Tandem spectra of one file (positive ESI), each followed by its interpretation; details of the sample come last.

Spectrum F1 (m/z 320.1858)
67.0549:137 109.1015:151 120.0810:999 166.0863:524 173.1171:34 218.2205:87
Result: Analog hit: 3-hydroxynonanoyl phenylalanine | CCCCCCC(O)CC(=O)NC(Cc1ccccc1)C(=O)O | [M+H]+ | delta -2.0157 | -H2. (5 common, 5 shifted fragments) Ion C18H26NO4+, neutral C18H25NO4. Most simply two fewer hydrogens (one more ring or double bond), position undetermined. The link is tentative. Eluted at 286 s.
Peak formulas, by exact mass: 67.0549: C5H7+ | 109.1015: C8H13+ | 120.0810: C8H10N+ | 166.0863: C9H12NO2+ loss of C9H14O2

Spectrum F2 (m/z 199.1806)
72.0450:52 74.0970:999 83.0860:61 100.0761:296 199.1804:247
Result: Ion C11H23N2O+, likely [M+H]+ of C11H22N2O; structure open. Class: Organic carbonic acids and derivatives. Eluted at 286 s.
Chance of each structure for C11H22N2O [M+H]+: 3-cyclohexyl-1,1-diethylurea, CCN(CC)C(=O)NC1CCCCC1: 20% | something else: 80%
Peak formulas, by exact mass: 72.0450: C3H6NO+ loss of C8H17N | 74.0970: C4H12N+ loss of C7H11NO | 83.0860: C6H11+ loss of C5H12N2O | 100.0761: C5H10NO+ loss of C6H13N | 199.1804: C11H23N2O+ precursor

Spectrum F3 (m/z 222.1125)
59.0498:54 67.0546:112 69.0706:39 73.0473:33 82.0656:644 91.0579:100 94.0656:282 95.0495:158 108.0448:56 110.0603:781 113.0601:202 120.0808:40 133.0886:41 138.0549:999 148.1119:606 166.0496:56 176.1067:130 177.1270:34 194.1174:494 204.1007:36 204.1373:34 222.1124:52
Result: Ion C12H16NO3+, likely [M+H]+ of C12H15NO3; structure open. Eluted at 285 s.
Chance of each structure for C12H15NO3 [M+H]+: CCC(C)C1C(=O)OCc2ccc(C=O)n21: 24% | Cc1ccc(C=O)n1C1C(=O)OC(C)C1C (in silico): 3% | something else: 73%
Peak formulas, by exact mass: 59.0498: C3H7O+ loss of C9H9NO2 | 67.0546: C5H7+ loss of C7H9NO3 | 82.0656: C5H8N+ loss of C7H8O3 | 94.0656: C6H8N+ loss of C6H8O3 | 95.0495: C6H7O+ loss of C6H9NO2 | 108.0448: C6H6NO+ loss of C6H10O2 | 110.0603: C6H8NO+ loss of C6H8O2 | 113.0601: C6H9O2+ loss of C6H7NO | 138.0549: C7H8NO2+ loss of C5H8O | 148.1119: C10H14N+ loss of C2H2O3 | 166.0496: C8H8NO3+ loss of C4H8 | 176.1067: C11H14NO+ loss of CH2O2 | 194.1174: C11H16NO2+ loss of CO | 222.1124: C12H16NO3+ precursor

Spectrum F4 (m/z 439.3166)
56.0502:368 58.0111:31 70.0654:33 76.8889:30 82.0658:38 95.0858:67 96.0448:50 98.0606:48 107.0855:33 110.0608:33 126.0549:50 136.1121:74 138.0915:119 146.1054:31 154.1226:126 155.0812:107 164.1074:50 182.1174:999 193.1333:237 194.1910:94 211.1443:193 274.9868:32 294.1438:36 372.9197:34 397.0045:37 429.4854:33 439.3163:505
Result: Ion formula C24H43N2O5+; adduct and structure open. Eluted at 283 s.
Peak formulas, by exact mass: 56.0502: C3H6N+ | 95.0858: C7H11+ | 96.0448: C5H6NO+ | 98.0606: C5H8NO+ | 126.0549: C6H8NO2+ | 136.1121: C9H14N+ | 138.0915: C8H12NO+ | 154.1226: C9H16NO+ | 155.0812: C7H11N2O2+ | 164.1074: C10H14NO+ | 182.1174: C10H16NO2+ | 193.1333: C11H17N2O+ | 194.1910: C13H24N+ | 211.1443: C11H19N2O2+ | 439.3163: C24H43N2O5+ precursor

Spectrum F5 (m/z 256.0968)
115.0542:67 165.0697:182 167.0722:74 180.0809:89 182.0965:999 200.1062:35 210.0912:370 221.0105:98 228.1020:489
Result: Ion C15H14NO3+, likely [M+H]+ of C15H13NO3; structure open. Eluted at 283 s.
Chance of each structure for C15H13NO3 [M+H]+: O=Cc1ccc2n1C(Cc1ccccc1)C(=O)OC2: 31% | something else: 69%
Peak formulas, by exact mass: 115.0542: C9H7+ loss of C6H7NO3 | 165.0697: C13H9+ loss of C2H5NO3 | 180.0809: C13H10N+ loss of C2H4O3 | 182.0965: C13H12N+ loss of C2H2O3 | 210.0912: C14H12NO+ loss of CH2O2 | 228.1020: C14H14NO2+ loss of CO

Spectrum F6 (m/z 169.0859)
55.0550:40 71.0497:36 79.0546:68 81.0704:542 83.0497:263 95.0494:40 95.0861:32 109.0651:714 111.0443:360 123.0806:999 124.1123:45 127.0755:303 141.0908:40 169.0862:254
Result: Ion formula C9H13O3+; adduct and structure open. Eluted at 288 s.
Chance of each structure for C9H12O3 [M+H]+: 3-methyl-2-(3-oxobutyl)-2H-furan-5-one, CC(=O)CCC1OC(=O)C=C1C: 9% | Epoxyoxophorone, CC1(C)CC(=O)C2OC2(C)C1=O: 4% | 2-(3-oxobutyl)cyclopentane-1,3-dione, CC(=O)CCC1C(=O)CCC1=O: 3% | CC(=O)CCC1=C(C)COC1=O (in silico): 3% | something else: 81%
Peak formulas, by exact mass: 79.0546: C6H7+ loss of C3H6O3 | 81.0704: C6H9+ loss of C3H4O3 | 83.0497: C5H7O+ loss of C4H6O2 | 95.0494: C6H7O+ loss of C3H6O2 | 109.0651: C7H9O+ loss of C2H4O2 | 111.0443: C6H7O2+ loss of C3H6O | 123.0806: C8H11O+ loss of CH2O2 | 127.0755: C7H11O2+ loss of C2H2O | 141.0908: C8H13O2+ loss of CO | 169.0862: C9H13O3+ precursor

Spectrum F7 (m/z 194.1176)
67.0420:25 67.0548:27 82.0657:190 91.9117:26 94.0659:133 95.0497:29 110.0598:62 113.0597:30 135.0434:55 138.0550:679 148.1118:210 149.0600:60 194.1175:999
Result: Ion formula C11H16NO2+; adduct and structure open. Possibly formed in the source. Eluted at 284 s.
Peak formulas, by exact mass: 82.0657: C5H8N+ loss of C6H8O2 | 94.0659: C6H8N+ loss of C5H8O2 | 95.0497: C6H7O+ loss of C5H9NO | 110.0598: C6H8NO+ loss of C5H8O | 113.0597: C6H9O2+ loss of C5H7N | 135.0434: C8H7O2+ loss of C3H9N | 138.0550: C7H8NO2+ loss of C4H8 | 148.1118: C10H14N+ loss of CH2O2 | 149.0600: C9H9O2+ loss of C2H7N | 194.1175: C11H16NO2+ precursor

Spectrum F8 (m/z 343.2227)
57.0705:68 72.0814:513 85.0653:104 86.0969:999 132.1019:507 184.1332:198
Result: Ion C17H31N2O5+, likely [M+H]+ of C17H30N2O5; structure open. Eluted at 282 s.
Peak formulas, by exact mass: 57.0705: C4H9+ | 72.0814: C4H10N+ | 85.0653: C5H9O+ | 86.0969: C5H12N+ | 132.1019: C6H14NO2+ | 184.1332: C10H18NO2+ loss of C7H13NO3

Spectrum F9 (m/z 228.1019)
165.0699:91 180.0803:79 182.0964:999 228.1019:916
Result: Ion formula C14H14NO2+; adduct and structure open. Eluted at 288 s.
Peak formulas, by exact mass: 165.0699: C13H9+ loss of CH5NO2 | 180.0803: C13H10N+ loss of CH4O2 | 182.0964: C13H12N+ loss of CH2O2 | 228.1019: C14H14NO2+ precursor

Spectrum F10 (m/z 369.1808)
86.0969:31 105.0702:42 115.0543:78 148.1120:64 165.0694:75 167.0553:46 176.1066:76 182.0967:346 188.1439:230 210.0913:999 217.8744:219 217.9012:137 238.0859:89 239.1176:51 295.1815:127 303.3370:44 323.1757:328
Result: Ion C21H25N2O4+, likely [M+H]+ of C21H24N2O4; structure open. Class: Carboxylic acids and derivatives. Eluted at 285 s.
Peak formulas, by exact mass: 105.0702: C8H9+ | 115.0543: C9H7+ | 148.1120: C10H14N+ | 165.0694: C13H9+ | 176.1066: C11H14NO+ loss of C10H11NO3 | 182.0967: C13H12N+ loss of C8H13NO4 | 188.1439: C13H18N+ loss of C8H7NO4 | 210.0913: C14H12NO+ loss of C7H13NO3 | 238.0859: C15H12NO2+ loss of C6H13NO2 | 239.1176: C15H15N2O+ loss of C6H10O3 | 295.1815: C19H23N2O+ loss of C2H2O3 | 323.1757: C20H23N2O2+ loss of CH2O2

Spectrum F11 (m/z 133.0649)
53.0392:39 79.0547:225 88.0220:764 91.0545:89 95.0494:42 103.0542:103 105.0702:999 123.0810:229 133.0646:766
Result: Ion formula C9H9O+; adduct and structure open. Possibly formed in the source. Eluted at 286 s.
Peak formulas, by exact mass: 79.0547: C6H7+ loss of C3H2O | 91.0545: C7H7+ loss of C2H2O | 95.0494: C6H7O+ loss of C3H2 | 103.0542: C8H7+ loss of CH2O | 105.0702: C8H9+ loss of CO | 133.0646: C9H9O+ precursor

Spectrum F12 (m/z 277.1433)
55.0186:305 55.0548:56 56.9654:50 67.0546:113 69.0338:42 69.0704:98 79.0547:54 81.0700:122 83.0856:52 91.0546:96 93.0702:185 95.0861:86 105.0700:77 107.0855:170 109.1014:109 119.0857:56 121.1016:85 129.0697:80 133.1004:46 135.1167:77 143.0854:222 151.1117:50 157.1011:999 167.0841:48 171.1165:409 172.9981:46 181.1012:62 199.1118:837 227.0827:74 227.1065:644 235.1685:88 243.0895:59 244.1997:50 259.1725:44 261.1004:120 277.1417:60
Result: Ion formula C16H21O4+; adduct and structure open. Eluted at 283 s.
Peak formulas, by exact mass: 55.0186: C3H3O+ | 55.0548: C4H7+ | 67.0546: C5H7+ | 69.0338: C4H5O+ | 69.0704: C5H9+ | 79.0547: C6H7+ loss of C10H14O4 | 81.0700: C6H9+ loss of C10H12O4 | 83.0856: C6H11+ loss of C10H10O4 | 91.0546: C7H7+ loss of C9H14O4 | 93.0702: C7H9+ loss of C9H12O4 | 95.0861: C7H11+ loss of C9H10O4 | 105.0700: C8H9+ loss of C8H12O4 | 107.0855: C8H11+ loss of C8H10O4 | 109.1014: C8H13+ loss of C8H8O4 | 119.0857: C9H11+ loss of C7H10O4 | 121.1016: C9H13+ loss of C7H8O4 | 129.0697: C10H9+ loss of C6H12O4 | 135.1167: C10H15+ loss of C6H6O4 | 143.0854: C11H11+ loss of C5H10O4 | 151.1117: C10H15O+ loss of C6H6O3 | 157.1011: C12H13+ loss of C4H8O4 | 171.1165: C13H15+ loss of C3H6O4 | 181.1012: C14H13+ loss of C2H8O4 | 199.1118: C14H15O+ loss of C2H6O3 | 227.1065: C15H15O2+ loss of CH6O2 | 277.1417: C16H21O4+ precursor

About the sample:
Organisms in the study include: Botrytis cinerea, Bacillus subtilis
Acquired on: Q Exactive HF
Sample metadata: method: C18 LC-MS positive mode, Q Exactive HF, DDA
Dataset: Botrytis-Bacillus - Interaction
Accession: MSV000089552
